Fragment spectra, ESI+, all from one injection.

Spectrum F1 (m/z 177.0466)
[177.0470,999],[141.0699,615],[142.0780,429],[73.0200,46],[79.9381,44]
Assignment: Ion C11H10Cl+, likely [M+H]+ of C11H9Cl; structure open. Elutes at 18.5 min.
Structure candidates for C11H9Cl [M+H]+, most likely first: 1-chloro-2-methylnaphthalene, Cc1ccc2ccccc2c1Cl, p=30%; 1-chloro-2-methylazulene, Cc1cc2cccccc-2c1Cl, p=7%; 1-chloro-4-methylazulene, Cc1ccccc2c(Cl)ccc1-2, p=6%; none of these, p=57%

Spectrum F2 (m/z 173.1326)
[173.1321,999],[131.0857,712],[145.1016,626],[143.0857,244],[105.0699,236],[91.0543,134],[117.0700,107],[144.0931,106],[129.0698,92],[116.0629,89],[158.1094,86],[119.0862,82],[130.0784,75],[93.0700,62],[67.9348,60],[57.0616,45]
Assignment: The ion is C13H17+. Elutes at 18.7 min.

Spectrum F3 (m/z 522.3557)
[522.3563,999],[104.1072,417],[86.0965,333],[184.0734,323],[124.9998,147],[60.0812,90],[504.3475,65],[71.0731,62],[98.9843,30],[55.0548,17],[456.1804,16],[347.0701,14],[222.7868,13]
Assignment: lysophosphatidylcholine; LPC 18:1; C26H52NO7P; [M+H]+. Elutes at 18.7 min.

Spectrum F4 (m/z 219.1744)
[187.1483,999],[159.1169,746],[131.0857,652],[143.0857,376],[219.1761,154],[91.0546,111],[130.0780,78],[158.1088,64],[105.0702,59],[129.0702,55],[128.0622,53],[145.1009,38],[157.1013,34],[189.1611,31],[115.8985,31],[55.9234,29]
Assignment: The ion is C15H23O+. Elutes at 18.8 min.

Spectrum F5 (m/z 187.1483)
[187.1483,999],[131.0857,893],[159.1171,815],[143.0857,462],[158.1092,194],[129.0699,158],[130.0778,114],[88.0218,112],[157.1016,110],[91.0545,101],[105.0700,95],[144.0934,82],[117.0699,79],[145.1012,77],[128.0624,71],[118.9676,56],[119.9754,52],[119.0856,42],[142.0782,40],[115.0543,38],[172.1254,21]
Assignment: The ion is C14H19+. Elutes at 18.8 min.

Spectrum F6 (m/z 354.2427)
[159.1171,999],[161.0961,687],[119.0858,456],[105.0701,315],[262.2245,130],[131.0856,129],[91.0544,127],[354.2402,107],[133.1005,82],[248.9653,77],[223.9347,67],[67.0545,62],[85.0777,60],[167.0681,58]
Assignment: Ion C23H32NO2+, likely [M+NH4]+ of C23H28O2; structure open. Elutes at 19.0 min.

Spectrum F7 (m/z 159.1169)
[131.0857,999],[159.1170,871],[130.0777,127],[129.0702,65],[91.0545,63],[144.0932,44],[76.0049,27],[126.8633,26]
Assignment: The ion is C12H15+. Elutes at 19.0 min.

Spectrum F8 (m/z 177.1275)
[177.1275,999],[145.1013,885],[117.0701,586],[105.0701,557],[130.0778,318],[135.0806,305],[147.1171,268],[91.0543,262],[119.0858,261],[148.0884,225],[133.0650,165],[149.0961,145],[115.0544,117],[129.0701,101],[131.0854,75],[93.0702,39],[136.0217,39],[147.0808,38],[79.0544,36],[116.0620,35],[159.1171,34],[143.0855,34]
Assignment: The ion is C12H17O+. Elutes at 19.1 min.

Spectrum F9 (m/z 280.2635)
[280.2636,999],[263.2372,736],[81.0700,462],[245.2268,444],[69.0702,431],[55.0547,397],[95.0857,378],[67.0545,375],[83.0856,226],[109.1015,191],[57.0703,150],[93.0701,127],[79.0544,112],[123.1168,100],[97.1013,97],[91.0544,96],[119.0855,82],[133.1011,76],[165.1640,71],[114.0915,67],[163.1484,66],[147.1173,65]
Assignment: The ion is C18H34NO+. Elutes at 19.2 min.

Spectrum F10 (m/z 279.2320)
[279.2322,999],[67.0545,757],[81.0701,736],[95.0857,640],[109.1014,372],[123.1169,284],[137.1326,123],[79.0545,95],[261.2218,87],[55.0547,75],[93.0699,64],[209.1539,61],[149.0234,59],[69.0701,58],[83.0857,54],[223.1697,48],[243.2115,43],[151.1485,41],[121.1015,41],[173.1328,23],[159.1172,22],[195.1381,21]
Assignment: The ion is C18H31O2+. Likely class: Fatty Acyls. Elutes at 19.3 min.

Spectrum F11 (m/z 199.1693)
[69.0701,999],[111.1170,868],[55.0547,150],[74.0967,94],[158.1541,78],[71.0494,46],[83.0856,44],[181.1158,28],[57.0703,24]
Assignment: The ion is C12H23O2+. Elutes at 19.3 min.

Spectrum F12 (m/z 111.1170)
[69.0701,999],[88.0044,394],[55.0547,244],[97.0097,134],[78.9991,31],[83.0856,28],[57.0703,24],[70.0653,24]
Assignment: The ion is C8H15+. Elutes at 19.3 min.

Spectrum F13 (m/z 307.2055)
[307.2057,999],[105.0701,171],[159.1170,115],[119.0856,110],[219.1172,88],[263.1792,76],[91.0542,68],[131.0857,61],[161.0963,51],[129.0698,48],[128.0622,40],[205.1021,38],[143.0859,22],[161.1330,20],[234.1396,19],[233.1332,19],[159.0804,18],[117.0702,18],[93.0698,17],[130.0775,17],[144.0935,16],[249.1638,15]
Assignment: The ion is C22H27O+. Elutes at 19.4 min.

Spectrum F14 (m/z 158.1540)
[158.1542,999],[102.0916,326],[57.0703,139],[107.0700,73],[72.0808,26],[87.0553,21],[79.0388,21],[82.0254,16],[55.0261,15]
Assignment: Ion C9H20NO+, likely [M+H]+ of C9H19NO; structure open. Elutes at 19.6 min.

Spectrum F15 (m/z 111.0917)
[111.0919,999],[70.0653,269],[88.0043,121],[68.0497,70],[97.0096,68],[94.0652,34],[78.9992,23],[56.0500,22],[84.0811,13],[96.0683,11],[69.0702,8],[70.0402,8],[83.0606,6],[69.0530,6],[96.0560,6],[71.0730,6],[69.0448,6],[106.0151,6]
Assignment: The ion is C6H11N2+. Elutes at 19.7 min.

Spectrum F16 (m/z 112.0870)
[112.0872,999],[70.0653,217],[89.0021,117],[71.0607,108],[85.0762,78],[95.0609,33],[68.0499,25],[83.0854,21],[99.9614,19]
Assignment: The ion is C5H10N3+. Elutes at 19.7 min.

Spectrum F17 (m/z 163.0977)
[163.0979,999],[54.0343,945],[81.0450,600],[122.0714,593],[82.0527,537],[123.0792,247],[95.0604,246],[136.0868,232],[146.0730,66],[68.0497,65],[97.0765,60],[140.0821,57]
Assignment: The ion is C8H11N4+. Elutes at 19.7 min.

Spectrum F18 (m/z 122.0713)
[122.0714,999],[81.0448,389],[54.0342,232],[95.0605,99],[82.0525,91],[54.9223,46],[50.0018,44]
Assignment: The ion is C6H8N3+. Elutes at 19.7 min.

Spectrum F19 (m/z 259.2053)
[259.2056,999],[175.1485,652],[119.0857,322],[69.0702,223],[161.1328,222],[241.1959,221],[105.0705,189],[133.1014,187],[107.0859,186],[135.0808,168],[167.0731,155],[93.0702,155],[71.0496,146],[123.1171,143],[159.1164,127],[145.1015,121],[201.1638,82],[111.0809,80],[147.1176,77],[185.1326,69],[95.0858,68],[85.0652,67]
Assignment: The ion is C18H27O+. Likely class: Prenol lipids. Elutes at 19.8 min.

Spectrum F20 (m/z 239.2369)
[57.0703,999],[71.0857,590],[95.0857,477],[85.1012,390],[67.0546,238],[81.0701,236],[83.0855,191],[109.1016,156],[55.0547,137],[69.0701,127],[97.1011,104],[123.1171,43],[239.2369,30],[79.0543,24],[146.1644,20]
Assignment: The ion is C16H31O+. Elutes at 20.1 min.

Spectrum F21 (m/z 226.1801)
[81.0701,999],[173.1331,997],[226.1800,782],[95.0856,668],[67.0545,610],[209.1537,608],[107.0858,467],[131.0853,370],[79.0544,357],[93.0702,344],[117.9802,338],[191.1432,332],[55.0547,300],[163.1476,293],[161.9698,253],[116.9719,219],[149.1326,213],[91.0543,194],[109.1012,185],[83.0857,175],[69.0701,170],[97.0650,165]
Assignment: The ion is C13H24NO2+. Elutes at 20.4 min.

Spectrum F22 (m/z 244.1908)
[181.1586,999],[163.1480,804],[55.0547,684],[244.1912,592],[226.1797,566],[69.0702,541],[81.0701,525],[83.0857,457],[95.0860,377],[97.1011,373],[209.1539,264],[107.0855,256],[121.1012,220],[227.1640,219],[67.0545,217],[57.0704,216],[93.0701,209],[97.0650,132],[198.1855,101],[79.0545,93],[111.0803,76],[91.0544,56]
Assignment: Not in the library, but it fragments like Brassylic acid (O=C(O)CCCCCCCCCCCC(=O)O) offset by -0.9840 = +HN -O. (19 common, 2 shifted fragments) That gives C13H25NO3 ([M+H]+). Suggests O replaced by NH (such as acid to amide). The link is tentative. Elutes at 20.4 min.

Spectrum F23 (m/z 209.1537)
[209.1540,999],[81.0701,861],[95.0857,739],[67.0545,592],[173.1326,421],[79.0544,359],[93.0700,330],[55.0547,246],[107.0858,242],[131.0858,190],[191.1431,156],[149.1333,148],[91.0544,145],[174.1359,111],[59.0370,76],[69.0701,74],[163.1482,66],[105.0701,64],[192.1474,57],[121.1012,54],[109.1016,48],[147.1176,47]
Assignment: The ion is C13H21O2+. Elutes at 20.5 min.

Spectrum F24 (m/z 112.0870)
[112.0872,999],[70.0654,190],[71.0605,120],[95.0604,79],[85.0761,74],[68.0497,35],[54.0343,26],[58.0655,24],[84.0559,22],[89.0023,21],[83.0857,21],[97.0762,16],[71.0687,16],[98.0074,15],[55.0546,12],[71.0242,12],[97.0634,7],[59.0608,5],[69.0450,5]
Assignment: The ion is C5H10N3+. Elutes at 20.5 min.

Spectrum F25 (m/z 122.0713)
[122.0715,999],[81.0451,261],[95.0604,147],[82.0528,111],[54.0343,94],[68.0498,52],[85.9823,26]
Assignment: The ion is C6H8N3+. Elutes at 20.5 min.

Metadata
Organism or sample type: Camellia sinensis
Mass spectrometer: Thermo Q-Exactive Focus
Preparation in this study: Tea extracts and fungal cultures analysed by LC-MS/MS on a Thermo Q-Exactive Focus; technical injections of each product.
Sample metadata: material: dark tea leaves
Title: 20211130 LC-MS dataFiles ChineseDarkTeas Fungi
Keywords: Chinese dark teas, fungi
